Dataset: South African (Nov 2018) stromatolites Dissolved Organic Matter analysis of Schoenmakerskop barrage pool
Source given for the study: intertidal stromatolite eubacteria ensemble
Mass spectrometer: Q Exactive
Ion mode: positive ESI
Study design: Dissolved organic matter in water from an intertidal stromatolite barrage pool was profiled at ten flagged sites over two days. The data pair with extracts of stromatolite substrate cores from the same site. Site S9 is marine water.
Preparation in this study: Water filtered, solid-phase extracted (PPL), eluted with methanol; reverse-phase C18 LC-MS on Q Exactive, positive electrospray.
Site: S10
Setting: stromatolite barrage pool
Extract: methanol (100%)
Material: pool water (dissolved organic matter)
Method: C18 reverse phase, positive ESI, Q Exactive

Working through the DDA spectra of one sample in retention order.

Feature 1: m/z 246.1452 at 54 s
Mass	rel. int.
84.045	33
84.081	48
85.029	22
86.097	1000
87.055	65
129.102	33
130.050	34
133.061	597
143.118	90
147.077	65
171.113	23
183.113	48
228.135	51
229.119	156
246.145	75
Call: C10H20N3O4+; most likely C10H19N3O4 as [M+H]+. No structure assigned. Likely class: Carboxylic acids and derivatives. Confidence 0.99.
Structure candidates for C10H19N3O4 [M+H]+, most likely first: 0.09 leucylasparagine, CC(C)CC(N)C(=O)NC(CC(N)=O)C(=O)O; 0.04 Ile-Asn, CCC(C)C(N)C(=O)NC(CC(N)=O)C(=O)O; 0.87 something else
Peaks: m/z 246.145 C10H20N3O4+ (precursor); m/z 229.119 C10H17N2O4+; m/z 228.135 C10H18N3O3+; m/z 183.113 C9H15N2O2+; m/z 147.077 C5H11N2O3+; m/z 143.118 C7H15N2O+; m/z 133.061 C4H9N2O3+; m/z 87.055 C3H7N2O+; m/z 86.097 C5H12N+; m/z 84.081 C5H10N+

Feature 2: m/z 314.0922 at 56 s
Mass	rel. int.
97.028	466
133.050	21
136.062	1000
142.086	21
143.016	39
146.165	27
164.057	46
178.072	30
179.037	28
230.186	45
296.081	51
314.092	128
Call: Putatively 5'-Deoxy-5'-(methylsulfinyl)adenosine (C11H15N5O4S, [M+H]+): CS(=O)CC1OC(n2cnc3c(N)ncnc32)C(O)C1O. Belongs to Nucleosides, nucleotides, and analogues > 5'-deoxyribonucleosides.
Peaks: m/z 314.092 C11H16N5O4S+ (precursor); m/z 178.072 C7H8N5O+; m/z 164.057 C6H6N5O+; m/z 143.016 C6H7O2S+; m/z 136.062 C5H6N5+ protonated adenine; m/z 97.028 C5H5O2+

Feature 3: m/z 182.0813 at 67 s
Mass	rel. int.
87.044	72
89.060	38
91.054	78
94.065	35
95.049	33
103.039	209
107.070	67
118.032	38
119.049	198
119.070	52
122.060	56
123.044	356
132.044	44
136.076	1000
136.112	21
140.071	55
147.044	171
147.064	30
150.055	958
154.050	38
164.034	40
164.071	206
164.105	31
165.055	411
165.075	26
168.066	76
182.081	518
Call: Composition C9H12NO3+; not identified further. Confidence 1.00.
Peaks: m/z 182.081 C9H12NO3+ (precursor); m/z 168.066 C8H10NO3+; m/z 165.055 C9H9O3+; m/z 164.071 C9H10NO2+; m/z 150.055 C8H8NO2+; m/z 147.044 C9H7O2+; m/z 140.071 C7H10NO2+; m/z 136.076 C8H10NO+; m/z 132.044 C8H6NO+; m/z 123.044 C7H7O2+; m/z 122.060 C7H8NO+; m/z 119.049 C8H7O+; m/z 103.039 C4H7O3+; m/z 91.054 C7H7+; m/z 87.044 C4H7O2+

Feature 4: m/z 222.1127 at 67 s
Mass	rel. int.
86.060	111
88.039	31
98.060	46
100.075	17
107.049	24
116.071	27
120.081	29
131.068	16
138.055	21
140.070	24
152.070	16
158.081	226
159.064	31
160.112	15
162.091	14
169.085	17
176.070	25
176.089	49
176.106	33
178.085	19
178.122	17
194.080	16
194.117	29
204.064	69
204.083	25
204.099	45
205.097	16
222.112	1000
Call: Composition C12H16NO3+; not identified further. Confidence 0.99.
Peaks: m/z 222.112 C12H16NO3+ (precursor); m/z 194.117 C11H16NO2+; m/z 178.085 C10H12NO2+; m/z 176.106 C11H14NO+; m/z 176.070 C10H10NO2+; m/z 169.085 C9H13O3+; m/z 162.091 C10H12NO+; m/z 160.112 C11H14N+; m/z 158.081 C7H12NO3+; m/z 152.070 C8H10NO2+; m/z 140.070 C7H10NO2+; m/z 138.055 C7H8NO2+; m/z 120.081 C8H10N+; m/z 116.071 C5H10NO2+; m/z 107.049 C7H7O+; m/z 100.075 C5H10NO+; m/z 98.060 C5H8NO+; m/z 88.039 C3H6NO2+; m/z 86.060 C4H8NO+

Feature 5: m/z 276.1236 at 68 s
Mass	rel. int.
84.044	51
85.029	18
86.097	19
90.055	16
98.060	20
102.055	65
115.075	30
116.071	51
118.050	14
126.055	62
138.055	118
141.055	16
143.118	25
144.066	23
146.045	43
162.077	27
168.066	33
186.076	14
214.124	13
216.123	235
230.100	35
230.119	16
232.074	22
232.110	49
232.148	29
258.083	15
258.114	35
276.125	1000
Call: Unknown.

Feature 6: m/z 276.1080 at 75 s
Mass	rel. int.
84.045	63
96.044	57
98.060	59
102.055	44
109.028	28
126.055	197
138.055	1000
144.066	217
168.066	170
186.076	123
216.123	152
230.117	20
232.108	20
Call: Composition C11H18NO7+; not identified further. Likely class: Organooxygen compounds. Confidence 1.00.
Peaks: m/z 186.076 C8H12NO4+; m/z 168.066 C8H10NO3+; m/z 144.066 C6H10NO3+; m/z 138.055 C7H8NO2+; m/z 126.055 C6H8NO2+; m/z 102.055 C4H8NO2+; m/z 98.060 C5H8NO+; m/z 96.044 C5H6NO+; m/z 84.045 C4H6NO+

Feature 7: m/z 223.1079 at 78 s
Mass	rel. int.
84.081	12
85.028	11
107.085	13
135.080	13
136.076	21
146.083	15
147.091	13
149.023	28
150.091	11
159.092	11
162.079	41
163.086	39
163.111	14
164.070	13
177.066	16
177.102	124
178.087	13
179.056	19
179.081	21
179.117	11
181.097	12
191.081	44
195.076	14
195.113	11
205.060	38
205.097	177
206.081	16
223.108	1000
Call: Composition C11H15N2O3+; not identified further. Confidence 0.97.
Peaks: m/z 223.108 C11H15N2O3+ (precursor); m/z 206.081 C11H12NO3+; m/z 205.097 C11H13N2O2+; m/z 195.113 C10H15N2O2+; m/z 195.076 C9H11N2O3+; m/z 191.081 C10H11N2O2+; m/z 181.097 C9H13N2O2+; m/z 179.117 C10H15N2O+; m/z 179.081 C9H11N2O2+; m/z 178.087 C10H12NO2+; m/z 177.102 C10H13N2O+; m/z 177.066 C9H9N2O2+; m/z 164.070 C9H10NO2+; m/z 163.086 C9H11N2O+; m/z 162.079 C9H10N2O+•; m/z 159.092 C10H11N2+; m/z 150.091 C9H12NO+; m/z 149.023 C8H5O3+; m/z 147.091 C9H11N2+; m/z 136.076 C8H10NO+; m/z 135.080 C9H11O+; m/z 107.085 C8H11+; m/z 85.028 C4H5O2+; m/z 84.081 C5H10N+

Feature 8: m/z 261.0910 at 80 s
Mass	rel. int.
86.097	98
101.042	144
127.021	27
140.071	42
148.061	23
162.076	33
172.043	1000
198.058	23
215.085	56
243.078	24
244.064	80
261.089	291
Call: C10H17N2O4S+; most likely C10H16N2O4S as [M+H]+. No structure assigned. Likely class: Carboxylic acids and derivatives. Confidence 0.93.
Peaks: m/z 261.089 C10H17N2O4S+ (precursor); m/z 244.064 C10H14NO4S+; m/z 215.085 C9H15N2O2S+; m/z 172.043 C7H10NO2S+; m/z 140.071 C7H10NO2+; m/z 101.042 C5H9S+; m/z 86.097 C5H12N+

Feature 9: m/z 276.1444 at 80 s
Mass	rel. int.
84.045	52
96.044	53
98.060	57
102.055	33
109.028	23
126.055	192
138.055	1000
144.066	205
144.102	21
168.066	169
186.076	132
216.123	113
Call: Composition C12H22NO6+; not identified further. Likely class: Organooxygen compounds. Confidence 0.99.
Peaks: m/z 216.123 C10H18NO4+; m/z 186.076 C8H12NO4+; m/z 144.066 C6H10NO3+; m/z 138.055 C7H8NO2+; m/z 126.055 C6H8NO2+; m/z 98.060 C5H8NO+; m/z 96.044 C5H6NO+; m/z 84.045 C4H6NO+

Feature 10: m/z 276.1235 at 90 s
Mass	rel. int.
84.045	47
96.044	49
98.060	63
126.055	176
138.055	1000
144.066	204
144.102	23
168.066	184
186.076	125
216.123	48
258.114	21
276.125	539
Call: Unknown.

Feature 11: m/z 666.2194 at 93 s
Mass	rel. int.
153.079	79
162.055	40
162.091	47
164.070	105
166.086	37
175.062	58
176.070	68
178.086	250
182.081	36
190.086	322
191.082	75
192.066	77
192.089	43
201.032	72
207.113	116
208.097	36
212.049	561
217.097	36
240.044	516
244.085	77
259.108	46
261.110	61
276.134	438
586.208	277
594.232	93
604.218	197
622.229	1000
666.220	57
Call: No confident match or formula.

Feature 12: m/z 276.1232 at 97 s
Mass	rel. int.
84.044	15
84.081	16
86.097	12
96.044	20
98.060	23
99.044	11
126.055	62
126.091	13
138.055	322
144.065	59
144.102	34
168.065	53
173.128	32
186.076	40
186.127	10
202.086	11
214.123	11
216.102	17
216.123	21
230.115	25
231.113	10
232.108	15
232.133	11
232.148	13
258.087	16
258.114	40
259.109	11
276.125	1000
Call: No confident match or formula.

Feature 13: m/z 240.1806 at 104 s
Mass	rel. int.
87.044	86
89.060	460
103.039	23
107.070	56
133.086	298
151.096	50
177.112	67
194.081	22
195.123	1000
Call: C10H26NO5+; most likely C10H22O5 as [M+NH4]+. No structure assigned. Likely class: Organooxygen compounds. Confidence 0.94.
Structure candidates for C10H22O5 [M+NH4]+, most likely first: 0.43 3,6,9,12-Tetraoxatetradecan-1-ol, CCOCCOCCOCCOCCO; 0.57 something else
Peaks: m/z 195.123 C8H19O5+; m/z 177.112 C8H17O4+; m/z 151.096 C6H15O4+; m/z 107.070 C4H11O3+; m/z 89.060 C4H9O2+; m/z 87.044 C4H7O2+

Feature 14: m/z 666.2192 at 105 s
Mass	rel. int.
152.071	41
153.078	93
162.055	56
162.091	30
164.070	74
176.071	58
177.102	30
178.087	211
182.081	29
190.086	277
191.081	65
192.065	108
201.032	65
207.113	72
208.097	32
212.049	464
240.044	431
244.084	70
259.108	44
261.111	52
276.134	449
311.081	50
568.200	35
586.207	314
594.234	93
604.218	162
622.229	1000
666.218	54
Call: Unassigned.

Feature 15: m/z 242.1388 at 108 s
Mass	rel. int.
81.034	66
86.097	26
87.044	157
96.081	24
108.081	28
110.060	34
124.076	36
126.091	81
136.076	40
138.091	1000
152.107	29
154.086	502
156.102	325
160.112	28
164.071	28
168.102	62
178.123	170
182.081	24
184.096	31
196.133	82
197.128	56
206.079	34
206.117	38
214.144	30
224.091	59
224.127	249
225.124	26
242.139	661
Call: C12H20NO4+; most likely C12H19NO4 as [M+H]+. No structure assigned. Confidence 0.90.
Peaks: m/z 242.139 C12H20NO4+ (precursor); m/z 224.127 C12H18NO3+; m/z 196.133 C11H18NO2+; m/z 178.123 C11H16NO+; m/z 168.102 C9H14NO2+; m/z 156.102 C8H14NO2+; m/z 154.086 C8H12NO2+; m/z 138.091 C8H12NO+; m/z 126.091 C7H12NO+; m/z 87.044 C4H7O2+; m/z 81.034 C5H5O+

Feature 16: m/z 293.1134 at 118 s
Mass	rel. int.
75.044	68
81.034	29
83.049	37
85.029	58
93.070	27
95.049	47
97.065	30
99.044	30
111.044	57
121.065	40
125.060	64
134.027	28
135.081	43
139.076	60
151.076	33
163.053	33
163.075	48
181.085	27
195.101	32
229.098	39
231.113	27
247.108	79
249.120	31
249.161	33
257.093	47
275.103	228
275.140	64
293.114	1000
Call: Composition C14H17N2O5+; not identified further. Confidence 0.99.
Peaks: m/z 293.114 C14H17N2O5+ (precursor); m/z 275.103 C14H15N2O4+; m/z 257.093 C14H13N2O3+; m/z 247.108 C13H15N2O3+; m/z 231.113 C13H15N2O2+; m/z 229.098 C13H13N2O2+; m/z 195.101 C11H15O3+; m/z 163.075 C10H11O2+; m/z 151.076 C9H11O2+; m/z 139.076 C8H11O2+; m/z 135.081 C9H11O+; m/z 125.060 C7H9O2+; m/z 121.065 C8H9O+; m/z 111.044 C6H7O2+; m/z 99.044 C5H7O2+; m/z 97.065 C6H9O+; m/z 95.049 C6H7O+; m/z 93.070 C7H9+; m/z 85.029 C4H5O2+; m/z 83.049 C5H7O+; m/z 81.034 C5H5O+; m/z 75.044 C3H7O2+

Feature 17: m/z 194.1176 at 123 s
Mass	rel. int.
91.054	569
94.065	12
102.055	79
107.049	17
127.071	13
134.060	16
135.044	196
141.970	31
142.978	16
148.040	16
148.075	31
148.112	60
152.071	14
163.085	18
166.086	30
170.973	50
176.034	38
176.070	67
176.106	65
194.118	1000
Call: Composition C11H16NO2+; not identified further. Confidence 0.99.
Peaks: m/z 194.118 C11H16NO2+ (precursor); m/z 176.106 C11H14NO+; m/z 166.086 C9H12NO2+; m/z 148.112 C10H14N+; m/z 148.075 C9H10NO+; m/z 135.044 C8H7O2+; m/z 102.055 C4H8NO2+; m/z 91.054 C7H7+

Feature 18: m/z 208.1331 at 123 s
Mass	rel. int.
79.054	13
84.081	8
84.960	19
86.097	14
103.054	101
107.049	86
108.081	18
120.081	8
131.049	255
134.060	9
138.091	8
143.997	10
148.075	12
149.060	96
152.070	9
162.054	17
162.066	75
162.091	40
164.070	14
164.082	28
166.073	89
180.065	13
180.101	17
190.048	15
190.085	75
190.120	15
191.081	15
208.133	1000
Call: Composition C12H18NO2+; not identified further. Confidence 1.00.
Peaks: m/z 208.133 C12H18NO2+ (precursor); m/z 162.091 C10H12NO+; m/z 149.060 C9H9O2+; m/z 148.075 C9H10NO+; m/z 131.049 C9H7O+; m/z 108.081 C7H10N+; m/z 107.049 C7H7O+; m/z 103.054 C8H7+; m/z 86.097 C5H12N+; m/z 79.054 C6H7+

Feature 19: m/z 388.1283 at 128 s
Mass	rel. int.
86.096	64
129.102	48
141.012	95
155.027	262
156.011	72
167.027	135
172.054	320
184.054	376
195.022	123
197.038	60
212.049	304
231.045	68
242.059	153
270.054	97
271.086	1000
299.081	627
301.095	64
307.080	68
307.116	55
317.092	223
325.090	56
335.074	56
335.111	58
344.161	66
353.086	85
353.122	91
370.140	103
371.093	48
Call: Not annotated.

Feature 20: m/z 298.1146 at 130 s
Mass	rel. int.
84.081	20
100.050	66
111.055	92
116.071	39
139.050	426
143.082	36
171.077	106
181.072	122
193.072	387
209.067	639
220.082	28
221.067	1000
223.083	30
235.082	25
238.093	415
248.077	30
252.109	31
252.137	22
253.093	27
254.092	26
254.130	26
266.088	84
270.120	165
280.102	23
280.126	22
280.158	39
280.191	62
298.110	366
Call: Composition C11H16N5O5+; not identified further. Confidence 1.00.
Peaks: m/z 270.120 C10H16N5O4+; m/z 266.088 C10H12N5O4+; m/z 238.093 C9H12N5O3+; m/z 221.067 C9H9N4O3+; m/z 209.067 C8H9N4O3+; m/z 193.072 C8H9N4O2+; m/z 181.072 C7H9N4O2+; m/z 171.077 C7H11N2O3+; m/z 139.050 C6H7N2O2+; m/z 111.055 C5H7N2O+; m/z 100.050 C3H6N3O+
